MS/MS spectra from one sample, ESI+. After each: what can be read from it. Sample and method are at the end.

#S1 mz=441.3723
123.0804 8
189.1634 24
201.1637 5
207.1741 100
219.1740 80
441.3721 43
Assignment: Composition C30H49O2+; not identified further. Confidence 1.00. tR 8.4 min.
Annotated peaks: 123.0804 C8H11O+; 189.1634 C14H21+; 201.1637 C15H21+; 207.1741 C14H23O+; 219.1740 C15H23O+; 441.3721 precursor

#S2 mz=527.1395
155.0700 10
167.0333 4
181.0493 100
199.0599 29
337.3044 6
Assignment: Likely formula C23H26O14 ([M+H]+, ion C23H27O14+). Confidence 0.99. tR 4.3 min.
Annotated peaks: 155.0700 C8H11O3+; 167.0333 C8H7O4+; 181.0493 C9H9O4+; 199.0599 C9H11O5+

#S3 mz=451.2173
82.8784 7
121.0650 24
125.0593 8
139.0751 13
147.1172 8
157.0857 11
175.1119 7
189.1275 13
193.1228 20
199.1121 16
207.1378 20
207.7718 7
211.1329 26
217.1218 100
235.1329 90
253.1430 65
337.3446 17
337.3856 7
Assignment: Likely formula C20H34O11 ([M+H]+, ion C20H35O11+). Confidence 0.92. tR 4.4 min.
Annotated peaks: 121.0650 C8H9O+; 125.0593 C7H9O2+; 139.0751 C8H11O2+; 147.1172 C11H15+; 157.0857 C8H13O3+; 175.1119 C12H15O+; 189.1275 C13H17O+; 193.1228 C12H17O2+; 199.1121 C14H15O+; 207.1378 C13H19O2+; 211.1329 C12H19O3+; 217.1218 C14H17O2+; 235.1329 C14H19O3+; 253.1430 C14H21O4+
Structure candidates for C20H34O11 [M+H]+, most likely first: CC(CC=CCC(C)C(CC(=O)O)OC1OC(CO)C(O)C(O)C1O)C(O)CC(=O)O: 0.23; something else: 0.77

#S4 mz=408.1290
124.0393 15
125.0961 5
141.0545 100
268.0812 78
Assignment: Composition C19H22NO9+; not identified further. Confidence 0.99. tR 4.2 min.
Annotated peaks: 124.0393 C6H6NO2+; 125.0961 C8H13O+; 141.0545 C7H9O3+; 268.0812 C12H14NO6+

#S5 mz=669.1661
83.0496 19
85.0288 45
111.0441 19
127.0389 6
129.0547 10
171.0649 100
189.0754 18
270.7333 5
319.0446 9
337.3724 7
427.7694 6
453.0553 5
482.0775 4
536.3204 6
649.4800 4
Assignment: Likely formula C29H32O18 ([M+H]+, ion C29H33O18+). Confidence 0.97. tR 4.7 min.
Annotated peaks: 83.0496 C5H7O+; 85.0288 C4H5O2+; 111.0441 C6H7O2+; 127.0389 C6H7O3+; 129.0547 C6H9O3+; 171.0649 C8H11O4+; 189.0754 C8H13O5+; 319.0446 C15H11O8+
Structure candidates for C29H32O18 [M+H]+, most likely first: CC(=O)OC1C(OCC2OC(Oc3c(-c4cc(O)c(O)c(O)c4)oc4cc(O)cc(O)c4c3=O)C(O)C(O)C2O)OC(C)C(O)C1O (in silico): 0.06; CC(=O)OC1C(Oc2c(-c3cc(O)c(O)c(O)c3)oc3cc(O)cc(O)c3c2=O)OC(C)C(O)C1OC1OC(CO)C(O)C(O)C1O (in silico): 0.05; something else: 0.89

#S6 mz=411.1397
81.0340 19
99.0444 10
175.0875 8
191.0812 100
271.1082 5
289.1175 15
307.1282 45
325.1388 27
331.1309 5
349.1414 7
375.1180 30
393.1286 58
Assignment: Likely formula C18H22N2O9 ([M+H]+, ion C18H23N2O9+). Confidence 0.98. tR 4.3 min.
Annotated peaks: 81.0340 C5H5O+; 99.0444 C5H7O2+; 175.0875 C10H11N2O+; 191.0812 C10H11N2O2+; 271.1082 C15H15N2O3+; 289.1175 C15H17N2O4+; 307.1282 C15H19N2O5+; 325.1388 C15H21N2O6+; 375.1180 C18H19N2O7+; 393.1286 C18H21N2O8+
Structure candidates for C18H22N2O9 [M+H]+, most likely first: Cc1cc2[nH]c(=O)c(=O)n(CC(O)C(O)C(O)COC(=O)CC(=O)O)c2cc1C (in silico): 0.19; something else: 0.81

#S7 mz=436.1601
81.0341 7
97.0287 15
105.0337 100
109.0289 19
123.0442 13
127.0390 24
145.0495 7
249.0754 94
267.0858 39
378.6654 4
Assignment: Likely formula C21H22O9 ([M+NH4]+, ion C21H26NO9+). Class: Organooxygen compounds. Confidence 0.97. tR 5.3 min.
Annotated peaks: 81.0341 C5H5O+; 97.0287 C5H5O2+; 105.0337 C7H5O+; 109.0289 C6H5O2+; 123.0442 C7H7O2+; 127.0390 C6H7O3+; 145.0495 C6H9O4+; 249.0754 C13H13O5+; 267.0858 C13H15O6+
Structure candidates for C21H22O9 [M+NH4]+, most likely first: O=C(OCC1OC(OC(C(=O)O)c2ccccc2)C(O)C(O)C1O)c1ccccc1: 0.44; something else: 0.56

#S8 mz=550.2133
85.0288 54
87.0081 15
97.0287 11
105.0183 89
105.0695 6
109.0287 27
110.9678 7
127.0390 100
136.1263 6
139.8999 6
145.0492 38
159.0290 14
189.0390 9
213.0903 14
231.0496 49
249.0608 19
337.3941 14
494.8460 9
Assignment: Likely formula C23H32O14 ([M+NH4]+, ion C23H36NO14+). Confidence 0.95. tR 4.8 min.
Annotated peaks: 85.0288 C4H5O2+; 87.0081 C3H3O3+; 97.0287 C5H5O2+; 105.0183 C3H5O4+; 105.0695 C8H9+; 109.0287 C6H5O2+; 127.0390 C6H7O3+; 145.0492 C6H9O4+; 159.0290 C6H7O5+; 189.0390 C7H9O6+; 213.0903 C14H13O2+; 231.0496 C9H11O7+; 249.0608 C9H13O8+

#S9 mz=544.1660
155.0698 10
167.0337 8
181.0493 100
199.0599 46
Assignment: Likely formula C23H26O14 ([M+NH4]+, ion C23H30NO14+). Class: Tannins. Confidence 1.00. tR 4.3 min.
Annotated peaks: 155.0698 C8H11O3+; 167.0337 C8H7O4+; 181.0493 C9H9O4+; 199.0599 C9H11O5+
Structure candidates for C23H26O14 [M+NH4]+, most likely first: COc1cc(C(=O)OCC2OC(Oc3c(O)cc(C(=O)O)cc3OC)C(O)C(O)C2O)cc(OC)c1O (in silico): 0.09; COc1cc(C(=O)OCC2OC(Oc3ccc(C(=O)O)c(O)c3OC)C(O)C(O)C2O)cc(OC)c1O (in silico): 0.04; COc1cc(C(=O)OCC2OC(Oc3cc(C(=O)O)cc(OC)c3O)C(O)C(O)C2O)cc(OC)c1O (in silico): 0.03; something else: 0.84

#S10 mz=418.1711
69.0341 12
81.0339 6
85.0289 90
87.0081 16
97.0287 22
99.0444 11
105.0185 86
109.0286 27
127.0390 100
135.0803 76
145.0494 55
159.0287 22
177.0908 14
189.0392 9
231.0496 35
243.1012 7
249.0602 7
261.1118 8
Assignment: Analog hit: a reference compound | Cc1cc(OC2OC(COC(=O)CC(=O)O)C(O)C(O)C2O)c(C(C)C)cc1O | [M+NH4]+ | delta -14.0157 | -CH2. So [M+NH4]+ of C18H24O10. Reads as one CH2 fewer (demethylated form or lower homolog). Treat the relationship as a lead only. tR 4.9 min.
Annotated peaks: 69.0341 C4H5O+; 81.0339 C5H5O+; 85.0289 C4H5O2+; 87.0081 C3H3O3+; 97.0287 C5H5O2+; 99.0444 C5H7O2+; 105.0185 C3H5O4+; 109.0286 C6H5O2+; 127.0390 C6H7O3+; 135.0803 C9H11O+; 145.0494 C6H9O4+; 159.0287 C6H7O5+; 177.0908 C11H13O2+; 189.0392 C7H9O6+; 231.0496 C9H11O7+

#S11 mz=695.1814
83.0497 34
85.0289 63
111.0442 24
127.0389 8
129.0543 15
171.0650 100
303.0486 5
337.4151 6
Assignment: Likely formula C31H34O18 ([M+H]+, ion C31H35O18+). Confidence 0.97. tR 5.0 min.
Annotated peaks: 83.0497 C5H7O+; 85.0289 C4H5O2+; 111.0442 C6H7O2+; 127.0389 C6H7O3+; 129.0543 C6H9O3+; 171.0650 C8H11O4+; 303.0486 C15H11O7+

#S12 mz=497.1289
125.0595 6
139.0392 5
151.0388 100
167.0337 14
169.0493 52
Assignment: Composition C22H25O13+; not identified further. Class: Tannins. Confidence 0.99. tR 4.3 min.
Annotated peaks: 125.0595 C7H9O2+; 139.0392 C7H7O3+; 151.0388 C8H7O3+; 167.0337 C8H7O4+; 169.0493 C8H9O4+

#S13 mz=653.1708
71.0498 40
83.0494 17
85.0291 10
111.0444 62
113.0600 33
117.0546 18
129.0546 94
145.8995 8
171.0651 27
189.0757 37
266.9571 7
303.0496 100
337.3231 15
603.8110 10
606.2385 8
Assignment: Likely formula C29H32O17 ([M+H]+, ion C29H33O17+). Confidence 0.95. tR 4.1 min.
Annotated peaks: 71.0498 C4H7O+; 83.0494 C5H7O+; 85.0291 C4H5O2+; 111.0444 C6H7O2+; 113.0600 C6H9O2+; 117.0546 C5H9O3+; 129.0546 C6H9O3+; 171.0651 C8H11O4+; 189.0757 C8H13O5+; 303.0496 C15H11O7+

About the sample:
Organism: Crassula rupestris
MS platform: Orbitrap Fusion
Setting: botanical garden, adult live plants
Material: flower
Title: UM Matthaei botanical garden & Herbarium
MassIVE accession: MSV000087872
